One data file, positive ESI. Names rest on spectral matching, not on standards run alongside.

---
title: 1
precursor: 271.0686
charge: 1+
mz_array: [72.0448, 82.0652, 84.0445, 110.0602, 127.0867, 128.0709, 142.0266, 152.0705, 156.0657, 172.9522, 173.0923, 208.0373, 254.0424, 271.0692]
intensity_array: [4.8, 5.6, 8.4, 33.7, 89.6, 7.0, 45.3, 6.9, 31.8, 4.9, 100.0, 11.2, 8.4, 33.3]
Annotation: Ion formula C7H16N2O7P+; adduct and structure open. Likely class: Carboxylic acids and derivatives. Confidence 1.00. RT = 3.3 min.
Peaks:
  72.0448 C3H6NO+
  82.0652 C5H8N+
  84.0445 C4H6NO+
  110.0602 C6H8NO+
  127.0867 C6H11N2O+
  128.0709 C6H10NO2+
  142.0266 C2H9NO4P+
  173.0923 C7H13N2O3+
  208.0373 C6H11NO5P+
  254.0424 C7H13NO7P+
  271.0692 precursor

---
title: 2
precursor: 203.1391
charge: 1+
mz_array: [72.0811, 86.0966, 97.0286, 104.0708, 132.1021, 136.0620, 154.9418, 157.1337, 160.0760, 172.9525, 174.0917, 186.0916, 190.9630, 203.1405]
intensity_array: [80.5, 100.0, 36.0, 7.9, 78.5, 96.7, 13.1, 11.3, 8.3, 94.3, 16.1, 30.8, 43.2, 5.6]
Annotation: Likely formula C9H18N2O3 ([M+H]+, ion C9H19N2O3+). Likely class: Carboxylic acids and derivatives. Confidence 0.95. RT = 3.4 min.
Chance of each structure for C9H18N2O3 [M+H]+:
  Ala-Ile, CCC(C)C(NC(=O)C(C)N)C(=O)O 0.10
  Ala-Leu, CC(C)CC(NC(=O)C(C)N)C(=O)O 0.05
  something else 0.85
Peaks:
  72.0811 C4H10N+
  86.0966 C5H12N+
  97.0286 C5H5O2+
  104.0708 C4H10NO2+
  132.1021 C6H14NO2+
  157.1337 C8H17N2O+
  203.1405 precursor

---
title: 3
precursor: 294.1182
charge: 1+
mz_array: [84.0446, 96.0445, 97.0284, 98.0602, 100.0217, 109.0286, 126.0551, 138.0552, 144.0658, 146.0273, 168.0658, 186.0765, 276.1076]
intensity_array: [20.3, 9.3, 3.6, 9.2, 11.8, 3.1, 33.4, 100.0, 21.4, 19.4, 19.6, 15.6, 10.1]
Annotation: Putatively N-Acetylmuramic Acid (C11H19NO8, [M+H]+): C1(OC(C)C(=O)O)C(O)C(CO)OC(O)C1NC(C)=O. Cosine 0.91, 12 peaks. RT = 3.4 min.
Peaks:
  84.0446 C4H6NO+
  96.0445 C5H6NO+
  97.0284 C5H5O2+
  98.0602 C5H8NO+
  109.0286 C6H5O2+
  126.0551 C6H8NO2+
  138.0552 C7H8NO2+
  144.0658 C6H10NO3+
  168.0658 C8H10NO3+
  186.0765 C8H12NO4+
  276.1076 C11H18NO7+

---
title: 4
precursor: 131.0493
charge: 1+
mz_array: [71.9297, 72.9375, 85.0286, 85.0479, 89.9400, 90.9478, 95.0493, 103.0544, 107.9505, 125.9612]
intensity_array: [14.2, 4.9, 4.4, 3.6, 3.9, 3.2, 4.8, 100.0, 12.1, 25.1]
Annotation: C9H8O2, seen as [M+H-H2O]+. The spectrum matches Cinnamic acid, O=C(O)C=Cc1ccccc1 (MSI level 2). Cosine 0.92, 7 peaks. RT = 3.4 min.
Peaks:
  103.0544 C8H7+

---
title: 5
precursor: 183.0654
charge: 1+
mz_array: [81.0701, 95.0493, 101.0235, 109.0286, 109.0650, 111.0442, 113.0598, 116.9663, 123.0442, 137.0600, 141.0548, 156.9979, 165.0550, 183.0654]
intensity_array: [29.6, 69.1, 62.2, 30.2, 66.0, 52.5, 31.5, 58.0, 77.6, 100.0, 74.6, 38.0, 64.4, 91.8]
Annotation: Ion formula C9H11O4+; adduct and structure open. Confidence 0.99. RT = 3.4 min.
Peaks:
  81.0701 C6H9+
  95.0493 C6H7O+
  101.0235 C4H5O3+
  109.0286 C6H5O2+
  109.0650 C7H9O+
  111.0442 C6H7O2+
  113.0598 C6H9O2+
  123.0442 C7H7O2+
  137.0600 C8H9O2+
  141.0548 C7H9O3+
  165.0550 C9H9O3+
  183.0654 precursor

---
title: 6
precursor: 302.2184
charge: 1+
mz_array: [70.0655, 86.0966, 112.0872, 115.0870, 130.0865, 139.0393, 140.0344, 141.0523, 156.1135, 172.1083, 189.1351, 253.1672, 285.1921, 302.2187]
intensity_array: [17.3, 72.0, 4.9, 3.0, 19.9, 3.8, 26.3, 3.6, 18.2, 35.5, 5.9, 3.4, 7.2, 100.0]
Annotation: Likely formula C13H27N5O3 ([M+H]+, ion C13H28N5O3+). Likely class: Carboxylic acids and derivatives. Confidence 0.99. RT = 3.5 min.
Peaks:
  70.0655 C4H8N+
  86.0966 C5H12N+
  112.0872 C5H10N3+
  115.0870 C5H11N2O+
  130.0865 C6H12NO2+
  139.0393 C7H7O3+
  140.0344 C6H6NO3+
  156.1135 C7H14N3O+
  172.1083 C7H14N3O2+
  189.1351 C7H17N4O2+
  253.1672 C12H21N4O2+
  285.1921 C13H25N4O3+
  302.2187 precursor

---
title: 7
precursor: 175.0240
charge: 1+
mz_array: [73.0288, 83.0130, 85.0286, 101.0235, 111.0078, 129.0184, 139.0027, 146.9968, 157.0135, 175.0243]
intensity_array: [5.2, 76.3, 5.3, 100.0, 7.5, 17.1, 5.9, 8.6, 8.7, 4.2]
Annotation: Ion formula C6H7O6+; adduct and structure open. Confidence 1.00. RT = 3.5 min.
Peaks:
  73.0288 C3H5O2+
  83.0130 C4H3O2+
  85.0286 C4H5O2+
  101.0235 C4H5O3+
  111.0078 C5H3O3+
  129.0184 C5H5O4+
  157.0135 C6H5O5+
  175.0243 precursor

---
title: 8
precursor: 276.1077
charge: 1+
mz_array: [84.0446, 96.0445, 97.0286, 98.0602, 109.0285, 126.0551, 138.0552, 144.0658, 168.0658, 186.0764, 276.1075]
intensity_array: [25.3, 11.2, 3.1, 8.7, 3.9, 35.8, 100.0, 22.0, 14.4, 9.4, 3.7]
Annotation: Ion formula C11H18NO7+; adduct and structure open. Likely class: Organooxygen compounds. Confidence 1.00. RT = 3.5 min.
Peaks:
  84.0446 C4H6NO+
  96.0445 C5H6NO+
  98.0602 C5H8NO+
  126.0551 C6H8NO2+
  138.0552 C7H8NO2+
  144.0658 C6H10NO3+
  168.0658 C8H10NO3+
  186.0764 C8H12NO4+
  276.1075 precursor

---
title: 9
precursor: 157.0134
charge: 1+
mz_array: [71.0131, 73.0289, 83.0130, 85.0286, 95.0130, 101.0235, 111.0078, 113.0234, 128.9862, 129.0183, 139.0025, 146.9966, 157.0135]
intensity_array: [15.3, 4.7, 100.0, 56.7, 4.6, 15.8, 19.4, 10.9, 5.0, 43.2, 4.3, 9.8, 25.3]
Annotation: Ion formula C6H5O5+; adduct and structure open. Confidence 1.00. RT = 3.6 min.
Peaks:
  71.0131 C3H3O2+
  73.0289 C3H5O2+
  83.0130 C4H3O2+
  85.0286 C4H5O2+
  95.0130 C5H3O2+
  101.0235 C4H5O3+
  111.0078 C5H3O3+
  113.0234 C5H5O3+
  129.0183 C5H5O4+
  157.0135 precursor

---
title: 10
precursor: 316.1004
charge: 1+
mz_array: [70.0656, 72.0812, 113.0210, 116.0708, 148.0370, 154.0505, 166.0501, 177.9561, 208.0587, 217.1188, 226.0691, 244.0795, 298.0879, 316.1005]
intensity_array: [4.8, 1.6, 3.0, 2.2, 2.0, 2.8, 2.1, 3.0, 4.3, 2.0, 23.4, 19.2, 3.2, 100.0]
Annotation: Level 3: C11H19NO8 | [M+Na]+ | N-Acetylmuramic Acid or isomer | CC(=O)NC1C(O)OC(CO)C(O)C1OC(C)C(=O)O. (Organooxygen compounds). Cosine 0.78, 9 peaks. RT = 3.6 min.
Peaks:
  113.0210 C3H6NaO3+
  148.0370 C6H7NNaO2+
  166.0501 C8H8NO3+
  208.0587 C8H11NNaO4+
  226.0691 C8H13NNaO5+
  244.0795 C8H15NNaO6+
  316.1005 precursor

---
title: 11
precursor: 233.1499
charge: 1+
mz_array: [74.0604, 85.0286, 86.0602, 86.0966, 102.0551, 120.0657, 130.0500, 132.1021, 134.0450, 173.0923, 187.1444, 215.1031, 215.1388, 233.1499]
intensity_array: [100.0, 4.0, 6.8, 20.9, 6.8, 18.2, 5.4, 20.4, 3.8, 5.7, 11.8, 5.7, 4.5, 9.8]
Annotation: Likely formula C10H20N2O4 ([M+H]+, ion C10H21N2O4+). Confidence 1.00. RT = 3.6 min.
Peaks:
  74.0604 C3H8NO+
  86.0602 C4H8NO+
  86.0966 C5H12N+
  102.0551 C4H8NO2+
  120.0657 C4H10NO3+
  130.0500 C5H8NO3+
  132.1021 C6H14NO2+
  173.0923 C7H13N2O3+
  187.1444 C9H19N2O2+
  215.1388 C10H19N2O3+
  233.1499 precursor

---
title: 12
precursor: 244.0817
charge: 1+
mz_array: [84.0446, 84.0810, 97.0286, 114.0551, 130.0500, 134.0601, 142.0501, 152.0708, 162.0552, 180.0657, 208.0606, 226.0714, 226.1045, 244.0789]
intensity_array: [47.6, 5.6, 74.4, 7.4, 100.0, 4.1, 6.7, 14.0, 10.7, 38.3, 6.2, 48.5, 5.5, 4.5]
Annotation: Ion formula C10H14NO6+; adduct and structure open. Likely class: Carboxylic acids and derivatives. Confidence 1.00. RT = 3.6 min.
Peaks:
  84.0446 C4H6NO+
  84.0810 C5H10N+
  97.0286 C5H5O2+
  114.0551 C5H8NO2+
  130.0500 C5H8NO3+
  134.0601 C8H8NO+
  142.0501 C6H8NO3+
  152.0708 C8H10NO2+
  162.0552 C9H8NO2+
  180.0657 C9H10NO3+
  208.0606 C10H10NO4+
  226.0714 C10H12NO5+

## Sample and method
Source: Solanum lycopersicum
MS platform: Q Exactive
This injection: material: Mesocarp; method: Scherzo column, positive ESI, Q Exactive; extract: methanol-water (1:1)
Study: Tomato Endophyte Positive Mode
